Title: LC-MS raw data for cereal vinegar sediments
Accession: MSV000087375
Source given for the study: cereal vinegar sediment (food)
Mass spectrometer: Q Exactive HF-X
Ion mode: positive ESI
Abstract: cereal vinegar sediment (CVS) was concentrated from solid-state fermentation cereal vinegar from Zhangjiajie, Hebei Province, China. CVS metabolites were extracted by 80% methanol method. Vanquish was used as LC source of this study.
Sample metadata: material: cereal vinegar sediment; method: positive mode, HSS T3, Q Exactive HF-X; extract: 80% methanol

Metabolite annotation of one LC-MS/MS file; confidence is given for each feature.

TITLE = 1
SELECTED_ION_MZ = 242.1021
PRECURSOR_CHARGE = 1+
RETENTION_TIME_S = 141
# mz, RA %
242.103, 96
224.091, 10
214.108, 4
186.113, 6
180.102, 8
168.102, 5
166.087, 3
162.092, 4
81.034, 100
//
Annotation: The ion is C11H16NO5+.
Assigned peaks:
242.103 C11H16NO5+ (precursor)
186.113 C9H16NO3+
180.102 C10H14NO2+
168.102 C9H14NO2+
162.092 C10H12NO+
81.034 C5H5O+

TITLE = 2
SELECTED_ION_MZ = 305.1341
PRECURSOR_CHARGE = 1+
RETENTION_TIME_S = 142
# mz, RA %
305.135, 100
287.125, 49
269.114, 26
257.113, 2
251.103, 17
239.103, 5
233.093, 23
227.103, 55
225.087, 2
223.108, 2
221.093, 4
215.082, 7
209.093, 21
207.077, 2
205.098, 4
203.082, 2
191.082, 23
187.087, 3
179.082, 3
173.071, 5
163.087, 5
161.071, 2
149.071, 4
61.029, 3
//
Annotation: The ion is C12H21N2O7+.
Assigned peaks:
305.135 C12H21N2O7+ (precursor)
287.125 C12H19N2O6+
269.114 C12H17N2O5+
257.113 C11H17N2O5+
251.103 C12H15N2O4+
239.103 C11H15N2O4+
233.093 C12H13N2O3+
227.103 C10H15N2O4+
221.093 C11H13N2O3+
215.082 C12H11N2O2+
209.093 C10H13N2O3+
207.077 C10H11N2O3+
205.098 C11H13N2O2+
191.082 C10H11N2O2+
187.087 C11H11N2O+
179.082 C9H11N2O2+
173.071 C10H9N2O+
163.087 C9H11N2O+
149.071 C8H9N2O+
61.029 C2H5O2+

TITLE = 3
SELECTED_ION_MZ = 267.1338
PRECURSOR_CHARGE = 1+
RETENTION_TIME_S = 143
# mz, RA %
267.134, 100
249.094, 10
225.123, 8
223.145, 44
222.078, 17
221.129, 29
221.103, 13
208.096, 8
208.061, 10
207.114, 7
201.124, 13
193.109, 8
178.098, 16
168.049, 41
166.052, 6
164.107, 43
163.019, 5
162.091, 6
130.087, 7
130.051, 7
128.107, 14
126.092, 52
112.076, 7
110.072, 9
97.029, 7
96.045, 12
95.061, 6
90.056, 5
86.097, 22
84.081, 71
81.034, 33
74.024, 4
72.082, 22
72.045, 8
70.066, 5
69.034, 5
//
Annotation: Best ion formula, uncertain: C13H19N2O4+.
Assigned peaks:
267.134 C13H19N2O4+ (precursor)
223.145 C12H19N2O2+
222.078 C11H12NO4+
221.129 C12H17N2O2+
208.061 C10H10NO4+
207.114 C11H15N2O2+
201.124 C9H17N2O3+
164.107 C10H14NO+
162.091 C10H12NO+
130.087 C6H12NO2+
130.051 C5H8NO3+
128.107 C7H14NO+
126.092 C7H12NO+
112.076 C6H10NO+
97.029 C5H5O2+
96.045 C5H6NO+
95.061 C5H7N2+
90.056 C3H8NO2+
86.097 C5H12N+
84.081 C5H10N+
81.034 C5H5O+
74.024 C2H4NO2+
72.082 C4H10N+
72.045 C3H6NO+
70.066 C4H8N+
69.034 C4H5O+
